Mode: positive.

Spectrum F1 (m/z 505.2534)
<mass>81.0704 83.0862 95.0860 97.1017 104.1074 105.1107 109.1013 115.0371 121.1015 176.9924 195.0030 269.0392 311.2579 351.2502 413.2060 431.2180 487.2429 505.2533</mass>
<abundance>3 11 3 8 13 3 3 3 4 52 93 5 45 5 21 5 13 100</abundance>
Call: Fragments: 195.0030 C3H9NaO6P+, 176.9924 C3H7NaO5P+, 83.0862 C6H11+. [M+Na]+ of LPG 16:1, C22H43O9P. tR 628 s.

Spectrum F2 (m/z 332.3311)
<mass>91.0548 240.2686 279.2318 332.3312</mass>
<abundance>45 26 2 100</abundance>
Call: Benzyl-dimethyl-tetradecylammonium, CCCCCCCCCCCCCC[N+](C)(C)Cc1ccccc1 or a close isomer (C23H42N, [M]+). Class: Benzene and substituted derivatives. tR 629 s.
Ranked candidates for C23H42N [M]+: Benzyl-dimethyl-tetradecylammonium, CCCCCCCCCCCCCC[N+](C)(C)Cc1ccccc1, p=0.97; other, p=0.03

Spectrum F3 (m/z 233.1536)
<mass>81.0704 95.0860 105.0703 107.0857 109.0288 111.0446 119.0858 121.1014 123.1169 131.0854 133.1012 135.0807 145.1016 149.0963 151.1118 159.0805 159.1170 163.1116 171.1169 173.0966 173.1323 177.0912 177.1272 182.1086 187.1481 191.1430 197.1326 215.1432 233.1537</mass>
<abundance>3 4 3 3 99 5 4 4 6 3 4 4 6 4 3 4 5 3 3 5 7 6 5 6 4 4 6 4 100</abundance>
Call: Fragments: 197.1326 C15H17+, 173.1323 C13H17+, 123.1169 C9H15+, 109.0288 C6H5O2+. The ion is C15H21O2+. tR 629 s.

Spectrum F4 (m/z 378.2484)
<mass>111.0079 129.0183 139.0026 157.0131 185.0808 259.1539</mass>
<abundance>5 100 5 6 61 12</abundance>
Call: [M+NH4]+ of Tributyl citrate (C18H32O7); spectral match. CCCCOC(=O)CC(O)(CC(=O)OCCCC)C(=O)OCCCC. (Organic acids and derivatives / Carboxylic acids and derivatives). tR 631 s.

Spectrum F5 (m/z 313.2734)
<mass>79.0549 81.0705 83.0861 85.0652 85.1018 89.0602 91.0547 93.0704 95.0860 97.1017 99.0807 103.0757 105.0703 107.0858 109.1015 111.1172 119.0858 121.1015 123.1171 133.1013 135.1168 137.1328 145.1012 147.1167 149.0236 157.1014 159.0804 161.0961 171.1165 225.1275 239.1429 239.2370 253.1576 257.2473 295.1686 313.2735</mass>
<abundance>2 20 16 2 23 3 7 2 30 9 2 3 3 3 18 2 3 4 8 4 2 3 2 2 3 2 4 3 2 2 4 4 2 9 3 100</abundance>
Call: Assigned ions: 109.1015 C8H13+, 95.0860 C7H11+, 85.1018 C6H13+, 81.0705 C6H9+. The ion is C19H37O3+. tR 633 s.

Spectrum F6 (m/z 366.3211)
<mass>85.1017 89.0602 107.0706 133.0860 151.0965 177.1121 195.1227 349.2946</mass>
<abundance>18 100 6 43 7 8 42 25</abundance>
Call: Main product ions: 195.1227 C8H19O5+, 151.0965 C6H15O4+, 85.1017 C6H13+. Ion C19H44NO5+, likely [M+NH4]+ of C19H40O5; structure open. Class: Organooxygen compounds. tR 637 s.
Ranked candidates for C19H40O5 [M+NH4]+: 2-[2-[2-(2-undecoxyethoxy)ethoxy]ethoxy]ethanol, CCCCCCCCCCCOCCOCCOCCOCCO, p=0.49; other, p=0.51

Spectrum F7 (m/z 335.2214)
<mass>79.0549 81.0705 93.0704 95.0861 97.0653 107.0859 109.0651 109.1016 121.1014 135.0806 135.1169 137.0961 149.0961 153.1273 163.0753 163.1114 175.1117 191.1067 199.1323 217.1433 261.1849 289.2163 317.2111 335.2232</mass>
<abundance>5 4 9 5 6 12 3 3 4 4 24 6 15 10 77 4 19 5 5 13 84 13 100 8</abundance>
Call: Assigned ions: 317.2111 C20H29O3+, 261.1849 C17H25O2+, 163.0753 C10H11O2+, 135.1169 C10H15+. The ion is C20H31O4+. tR 638 s.

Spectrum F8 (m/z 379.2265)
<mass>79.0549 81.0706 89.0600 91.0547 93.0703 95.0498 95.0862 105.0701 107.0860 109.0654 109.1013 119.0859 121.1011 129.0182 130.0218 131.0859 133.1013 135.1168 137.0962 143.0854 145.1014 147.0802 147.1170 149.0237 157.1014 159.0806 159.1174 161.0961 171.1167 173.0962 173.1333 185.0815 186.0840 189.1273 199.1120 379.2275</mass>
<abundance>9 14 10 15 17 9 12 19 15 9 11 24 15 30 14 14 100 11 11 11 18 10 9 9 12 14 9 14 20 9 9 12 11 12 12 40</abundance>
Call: Main product ions: 171.1167 C13H15+, 119.0859 C9H11+, 107.0860 C8H11+, 105.0701 C8H9+, 93.0703 C7H9+, 91.0547 C7H7+. The ion is C25H31O3+. tR 638 s.

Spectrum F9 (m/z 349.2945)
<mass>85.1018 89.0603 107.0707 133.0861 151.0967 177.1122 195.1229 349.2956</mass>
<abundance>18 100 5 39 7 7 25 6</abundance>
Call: Peaks explained: 195.1229 C8H19O5+, 151.0967 C6H15O4+, 107.0707 C4H11O3+, 85.1018 C6H13+. The ion is C19H41O5+. Class: Organooxygen compounds. tR 638 s.

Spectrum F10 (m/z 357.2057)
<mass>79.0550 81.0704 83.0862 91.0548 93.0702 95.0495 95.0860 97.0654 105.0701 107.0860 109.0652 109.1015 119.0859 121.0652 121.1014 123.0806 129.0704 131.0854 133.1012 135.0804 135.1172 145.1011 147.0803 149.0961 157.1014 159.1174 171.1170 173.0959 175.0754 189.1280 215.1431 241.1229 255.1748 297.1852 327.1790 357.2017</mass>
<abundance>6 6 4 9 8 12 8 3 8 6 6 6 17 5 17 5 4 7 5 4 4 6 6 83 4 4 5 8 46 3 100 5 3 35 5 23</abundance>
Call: The ion is C22H29O4+. Class: Prenol lipids. tR 639 s.

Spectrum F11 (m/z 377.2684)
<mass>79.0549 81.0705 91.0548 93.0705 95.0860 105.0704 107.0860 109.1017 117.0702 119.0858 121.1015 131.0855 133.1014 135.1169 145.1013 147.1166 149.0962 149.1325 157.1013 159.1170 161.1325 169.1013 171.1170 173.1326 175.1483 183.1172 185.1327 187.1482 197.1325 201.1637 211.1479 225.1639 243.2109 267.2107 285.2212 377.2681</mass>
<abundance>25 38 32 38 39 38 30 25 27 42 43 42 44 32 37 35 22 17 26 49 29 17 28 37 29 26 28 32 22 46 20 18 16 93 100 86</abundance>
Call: The ion is C23H37O4+. tR 640 s.

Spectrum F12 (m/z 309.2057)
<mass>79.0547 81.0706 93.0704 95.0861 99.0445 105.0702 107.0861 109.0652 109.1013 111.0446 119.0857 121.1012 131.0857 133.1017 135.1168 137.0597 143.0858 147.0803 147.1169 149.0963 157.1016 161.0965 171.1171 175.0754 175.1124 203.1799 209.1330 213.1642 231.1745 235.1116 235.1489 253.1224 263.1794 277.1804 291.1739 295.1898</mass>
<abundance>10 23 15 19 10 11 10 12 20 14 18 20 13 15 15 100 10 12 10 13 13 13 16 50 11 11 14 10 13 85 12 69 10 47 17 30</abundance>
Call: The ion is C18H29O4+. tR 640 s.

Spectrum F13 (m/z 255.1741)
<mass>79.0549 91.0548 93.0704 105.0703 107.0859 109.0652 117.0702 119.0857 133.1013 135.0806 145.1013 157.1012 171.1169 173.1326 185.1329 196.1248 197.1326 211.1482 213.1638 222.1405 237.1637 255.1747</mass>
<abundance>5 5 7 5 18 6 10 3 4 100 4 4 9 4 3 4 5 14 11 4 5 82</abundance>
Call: Main product ions: 135.0806 C9H11O+, 107.0859 C8H11+. The ion is C18H23O+. tR 640 s.

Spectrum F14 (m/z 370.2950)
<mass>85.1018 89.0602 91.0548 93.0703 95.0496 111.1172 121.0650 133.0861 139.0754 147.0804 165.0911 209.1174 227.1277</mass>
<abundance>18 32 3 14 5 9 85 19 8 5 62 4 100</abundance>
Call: Fragment formulas: 227.1277 C12H19O4+, 165.0911 C10H13O2+, 121.0650 C8H9O+, 85.1018 C6H13+. Ion C21H40NO4+, likely [M+NH4]+ of C21H36O4; structure open. Class: Phenol ethers. tR 643 s.
Ranked candidates for C21H36O4 [M+NH4]+: CCCCCCC(C)(C)c1ccc(OCCOCCOCCO)cc1, p=0.29; other, p=0.71

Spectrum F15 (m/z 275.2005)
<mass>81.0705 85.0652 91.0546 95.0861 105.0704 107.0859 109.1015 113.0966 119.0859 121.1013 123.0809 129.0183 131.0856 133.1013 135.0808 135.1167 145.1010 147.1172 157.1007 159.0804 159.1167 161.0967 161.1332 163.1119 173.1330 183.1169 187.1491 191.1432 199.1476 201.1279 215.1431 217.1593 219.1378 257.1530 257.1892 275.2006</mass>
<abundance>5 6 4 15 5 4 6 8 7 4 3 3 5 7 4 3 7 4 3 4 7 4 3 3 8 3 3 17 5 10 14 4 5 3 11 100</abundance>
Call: The ion is C18H27O2+. tR 645 s.

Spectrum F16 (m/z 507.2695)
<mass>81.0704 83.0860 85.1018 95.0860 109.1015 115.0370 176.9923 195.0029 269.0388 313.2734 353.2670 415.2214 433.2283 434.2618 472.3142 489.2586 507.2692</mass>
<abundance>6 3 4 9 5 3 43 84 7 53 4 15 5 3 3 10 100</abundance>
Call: Assigned ions: 489.2586 C22H43NaO8P+, 195.0029 C3H9NaO6P+, 176.9923 C3H7NaO5P+, 109.1015 C8H13+, 95.0860 C7H11+, 81.0704 C6H9+. [M+Na]+ of LPG 16:0, C22H45O9P. tR 650 s.

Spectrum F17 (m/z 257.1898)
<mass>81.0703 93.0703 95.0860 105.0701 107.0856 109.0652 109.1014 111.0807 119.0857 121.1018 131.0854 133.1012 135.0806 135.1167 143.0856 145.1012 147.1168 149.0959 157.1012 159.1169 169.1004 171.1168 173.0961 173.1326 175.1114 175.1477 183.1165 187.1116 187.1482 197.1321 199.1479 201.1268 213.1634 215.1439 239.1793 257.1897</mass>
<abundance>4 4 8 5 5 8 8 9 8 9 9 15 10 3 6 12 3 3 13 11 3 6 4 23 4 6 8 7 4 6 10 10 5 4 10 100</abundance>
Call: The ion is C18H25O+. tR 651 s.

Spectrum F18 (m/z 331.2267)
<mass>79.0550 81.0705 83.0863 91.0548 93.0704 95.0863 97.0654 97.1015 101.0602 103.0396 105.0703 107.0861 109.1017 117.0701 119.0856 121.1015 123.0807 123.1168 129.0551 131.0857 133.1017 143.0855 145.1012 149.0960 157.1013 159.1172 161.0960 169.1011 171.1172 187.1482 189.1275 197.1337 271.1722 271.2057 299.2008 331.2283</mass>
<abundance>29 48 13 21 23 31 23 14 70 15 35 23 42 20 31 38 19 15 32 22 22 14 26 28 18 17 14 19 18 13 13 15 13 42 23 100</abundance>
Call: The ion is C21H31O3+. tR 652 s.

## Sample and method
Source given for the study: environmental samples
MS platform: Q Exactive
Preparation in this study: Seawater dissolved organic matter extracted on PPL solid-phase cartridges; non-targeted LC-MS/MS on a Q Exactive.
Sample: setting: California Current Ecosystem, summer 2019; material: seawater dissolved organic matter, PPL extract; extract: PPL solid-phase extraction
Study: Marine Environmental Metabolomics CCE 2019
